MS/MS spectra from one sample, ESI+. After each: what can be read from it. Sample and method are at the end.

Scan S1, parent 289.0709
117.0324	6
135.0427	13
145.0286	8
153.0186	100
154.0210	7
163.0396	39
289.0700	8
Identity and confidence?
[M+H]+ of Eriodictyol (C15H12O6); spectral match. O=C1CC(c2ccc(O)c(O)c2)Oc2cc(O)cc(O)c21 The isomer O=C1c2cc(O)cc(O)c2OCC1c1ccc(O)c(O)c1 fits about as well. (Phenylpropanoids and polyketides > Flavonoids). tR 4.5 min.
Peaks: 145.0286 C9H5O2+ | 153.0186 C7H5O4+ | 163.0396 C9H7O3+ | 289.0700 C15H13O6+ precursor

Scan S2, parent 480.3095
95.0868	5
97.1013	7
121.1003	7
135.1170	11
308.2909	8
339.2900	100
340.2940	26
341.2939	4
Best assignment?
Level 3: LPE 18:1 | C23H46NO7P | [M+H]+. tR 7.1 min.
Peaks: 97.1013 C7H13+ | 121.1003 C9H13+ | 135.1170 C10H15+ | 339.2900 C21H39O3+

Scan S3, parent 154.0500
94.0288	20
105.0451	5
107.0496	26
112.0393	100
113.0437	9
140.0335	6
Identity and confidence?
The ion is C7H8NO3+. Likely class: Pyridines and derivatives. Confidence 0.99. tR 1.6 min.
Peaks: 94.0288 C5H4NO+ (loss of C2H4O2) | 112.0393 C5H6NO2+ (loss of C2H2O) | 140.0335 C6H6NO3+ (loss of CH2)

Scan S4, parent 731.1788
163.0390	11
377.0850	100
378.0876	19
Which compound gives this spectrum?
The ion is C32H36NaO18+. Likely class: Organooxygen compounds. Confidence 1.00. tR 2.0 min.
Peaks: 163.0390 C9H7O3+ | 377.0850 C16H18NaO9+

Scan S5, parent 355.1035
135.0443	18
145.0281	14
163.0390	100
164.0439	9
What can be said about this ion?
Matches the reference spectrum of Chlorogenic Acid. Formula C16H18O9, ion [M+H]+, structure C1(OC(=O)C=Cc2ccc(O)c(O)c2)CC(O)(C(=O)O)CC(O)C1O. The spectrum does not separate it from Cryptochlorogenic acid (O=C(C=Cc1ccc(O)c(O)c1)OC1C(O)CC(O)(C(=O)O)CC1O). Class: Organooxygen compounds. tR 3.1 min.
Peaks: 135.0443 C8H7O2+ | 145.0281 C9H5O2+ | 163.0390 C9H7O3+

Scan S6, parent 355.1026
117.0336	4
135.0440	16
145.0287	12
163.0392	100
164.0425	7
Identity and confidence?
[M+H]+, C16H18O9, C(=Cc1ccc(O)c(O)c1)C(=O)OC1CC(O)(C(=O)O)CC(O)C1O, Chlorogenic Acid [level 2] Could also be Cryptochlorogenic acid (O=C(C=Cc1ccc(O)c(O)c1)OC1C(O)CC(O)(C(=O)O)CC1O). Compound class: Organic oxygen compounds > Organooxygen compounds. tR 3.0 min.
Peaks: 117.0336 C8H5O+ | 135.0440 C8H7O2+ | 145.0287 C9H5O2+ | 163.0392 C9H7O3+

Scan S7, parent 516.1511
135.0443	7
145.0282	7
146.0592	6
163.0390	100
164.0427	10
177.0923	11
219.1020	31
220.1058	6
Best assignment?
The ion is C25H26NO11+. Confidence 0.99. tR 4.0 min.
Peaks: 135.0443 C8H7O2+ | 145.0282 C9H5O2+ | 146.0592 C9H8NO+ | 163.0390 C9H7O3+ | 219.1020 C13H15O3+

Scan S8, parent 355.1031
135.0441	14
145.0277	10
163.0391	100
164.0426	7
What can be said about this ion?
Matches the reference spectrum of Chlorogenic Acid. Formula C16H18O9, ion [M+H]+, structure C(=O)(O)C1(O)CC(O)C(O)C(OC(=O)C=Cc2ccc(O)c(O)c2)C1. The spectrum does not separate it from Cryptochlorogenic acid (O=C(C=Cc1ccc(O)c(O)c1)OC1C(O)CC(O)(C(=O)O)CC1O). tR 2.0 min.
Peaks: 135.0441 C8H7O2+ | 145.0277 C9H5O2+ | 163.0391 C9H7O3+

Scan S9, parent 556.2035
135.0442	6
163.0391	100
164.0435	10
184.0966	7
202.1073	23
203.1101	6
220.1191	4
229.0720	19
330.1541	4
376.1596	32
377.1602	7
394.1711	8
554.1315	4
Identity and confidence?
C25H34NO13+; most likely C25H33NO13 as [M+H]+. No structure assigned. Likely class: Organooxygen compounds. Confidence 0.96. tR 3.6 min.
Peaks: 135.0442 C8H7O2+ | 163.0391 C9H7O3+ | 184.0966 C9H14NO3+ | 202.1073 C9H16NO4+ | 330.1541 C15H24NO7+ | 376.1596 C16H26NO9+ | 394.1711 C16H28NO10+

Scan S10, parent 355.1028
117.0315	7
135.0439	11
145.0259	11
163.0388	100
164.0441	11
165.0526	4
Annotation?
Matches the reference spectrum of Chlorogenic Acid. Formula C16H18O9, ion [M+H]+, structure O=C(C=Cc1ccc(O)c(O)c1)OC1CC(O)(C(=O)O)CC(O)C1O. The spectrum does not separate it from Cryptochlorogenic acid (O=C(C=Cc1ccc(O)c(O)c1)OC1C(O)CC(O)(C(=O)O)CC1O). Class: Organic oxygen compounds > Organooxygen compounds. tR 2.6 min.
Peaks: 135.0439 C8H7O2+ | 163.0388 C9H7O3+

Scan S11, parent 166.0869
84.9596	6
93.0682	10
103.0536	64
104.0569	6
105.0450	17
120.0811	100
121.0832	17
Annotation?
Best structure, with high confidence: Phenylalanine, NC(Cc1ccccc1)C(=O)O (C9H11NO2, [M+H]+). Likely class: Carboxylic acids and derivatives. Confidence 0.92. tR 3.4 min.
Peaks: 103.0536 C8H7+ (loss of CH5NO2) | 120.0811 C8H10N+ phenylalanine immonium
Chance of each structure for C9H11NO2 [M+H]+: Phenylalanine, NC(Cc1ccccc1)C(=O)O 92% | other 8%

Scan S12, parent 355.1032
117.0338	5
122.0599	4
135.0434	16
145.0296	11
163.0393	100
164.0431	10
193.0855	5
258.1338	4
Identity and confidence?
[M+H]+, C16H18O9, O=C(C=Cc1ccc(O)c(O)c1)OC1CC(O)(C(=O)O)CC(O)C1O, Chlorogenic Acid [level 2] Could also be Cryptochlorogenic acid (O=C(C=Cc1ccc(O)c(O)c1)OC1C(O)CC(O)(C(=O)O)CC1O). tR 4.2 min.
Peaks: 117.0338 C8H5O+ | 135.0434 C8H7O2+ | 163.0393 C9H7O3+

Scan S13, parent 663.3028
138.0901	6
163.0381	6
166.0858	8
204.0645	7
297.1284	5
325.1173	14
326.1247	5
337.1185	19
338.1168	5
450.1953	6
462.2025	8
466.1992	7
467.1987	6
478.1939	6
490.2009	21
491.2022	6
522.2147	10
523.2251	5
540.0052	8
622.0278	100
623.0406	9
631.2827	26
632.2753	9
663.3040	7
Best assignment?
No annotation. tR 4.6 min.

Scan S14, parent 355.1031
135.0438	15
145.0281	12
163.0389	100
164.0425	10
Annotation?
[M+H]+, C16H18O9, c1cc(C=CC(=O)OC2CC(O)(C(=O)O)CC(O)C2O)cc(O)c1O, Chlorogenic Acid [level 2] Ambiguous: Cryptochlorogenic acid (O=C(C=Cc1ccc(O)c(O)c1)OC1C(O)CC(O)(C(=O)O)CC1O) fits too. tR 2.0 min.
Peaks: 135.0438 C8H7O2+ | 145.0281 C9H5O2+ | 163.0389 C9H7O3+

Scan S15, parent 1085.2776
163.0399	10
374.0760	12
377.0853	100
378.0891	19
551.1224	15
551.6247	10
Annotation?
No confident match or formula. tR 2.2 min.

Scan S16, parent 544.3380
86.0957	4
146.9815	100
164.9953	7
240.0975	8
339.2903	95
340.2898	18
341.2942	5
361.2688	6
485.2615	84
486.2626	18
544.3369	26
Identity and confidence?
C26H52NNaO7P+; most likely C26H52NO7P as [M+Na]+. No structure assigned. Likely class: Glycerophospholipids. Confidence 0.97. tR 7.1 min.
Peaks: 86.0957 C5H12N+ | 146.9815 C2H5NaO4P+ | 339.2903 C21H39O3+ | 544.3369 C26H52NNaO7P+ precursor

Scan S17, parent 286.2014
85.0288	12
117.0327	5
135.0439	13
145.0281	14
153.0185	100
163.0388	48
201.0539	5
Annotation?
Unknown. tR 4.4 min.

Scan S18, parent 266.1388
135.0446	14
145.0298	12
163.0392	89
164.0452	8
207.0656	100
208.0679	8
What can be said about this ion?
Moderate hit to Caffeoylcholine, C(C[N+](C)(C)C)OC(=O)C=Cc1ccc(O)c(O)c1; C14H20NO4 as [M]+. The formula is firmer than the structure. tR 1.5 min.
Peaks: 135.0446 C8H7O2+ | 163.0392 C9H7O3+ | 207.0656 C11H11O4+ (loss of C3H9N)

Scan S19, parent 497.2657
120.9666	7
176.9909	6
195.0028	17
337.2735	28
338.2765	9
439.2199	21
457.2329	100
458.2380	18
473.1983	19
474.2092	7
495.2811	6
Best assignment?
Unknown. tR 6.8 min.

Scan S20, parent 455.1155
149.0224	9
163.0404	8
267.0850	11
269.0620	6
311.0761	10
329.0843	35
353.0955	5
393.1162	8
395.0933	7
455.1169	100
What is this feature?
Formula C18H24O12, ion [M+Na]+. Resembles Licoagroside B (Cc1occc(=O)c1OC1OC(COC(=O)CC(C)(O)CC(=O)O)C(O)C(O)C1O) but not peak for peak; possibly an isomer. tR 3.1 min.
Peaks: 149.0224 C8H5O3+ | 267.0850 C11H16NaO6+ | 311.0761 C14H15O8+ | 329.0843 C12H18NaO9+ | 393.1162 C17H22NaO9+ (loss of CH2O3) | 395.0933 C16H20NaO10+ (loss of C2H4O2) | 455.1169 C18H24NaO12+ precursor

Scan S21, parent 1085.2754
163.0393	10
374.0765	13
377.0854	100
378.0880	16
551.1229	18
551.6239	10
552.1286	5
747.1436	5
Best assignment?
Not annotated. tR 2.2 min.

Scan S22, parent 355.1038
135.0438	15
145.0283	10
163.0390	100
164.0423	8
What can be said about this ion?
C16H18O9, seen as [M+H]+. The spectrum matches Chlorogenic Acid, O=C(C=Cc1ccc(O)c(O)c1)OC1CC(O)(C(=O)O)CC(O)C1O (MSI level 2). Alternative with the same formula: Cryptochlorogenic acid (O=C(C=Cc1ccc(O)c(O)c1)OC1C(O)CC(O)(C(=O)O)CC1O). Compound class: Organooxygen compounds. tR 2.0 min.
Peaks: 135.0438 C8H7O2+ | 145.0283 C9H5O2+ | 163.0390 C9H7O3+

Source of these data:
Source given for the study: food fermentation metagenome
Instrument: maXis
Preparation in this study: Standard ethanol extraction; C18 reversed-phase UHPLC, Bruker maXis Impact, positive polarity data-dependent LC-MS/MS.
Food description: cooked chickpea/sunflower seed tempeh
Material: Tempeh_fermented_legume_product
Method: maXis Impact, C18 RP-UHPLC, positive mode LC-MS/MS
Extract: ethanol
Data set: GFOP - Food - Plate4 fermented
MassIVE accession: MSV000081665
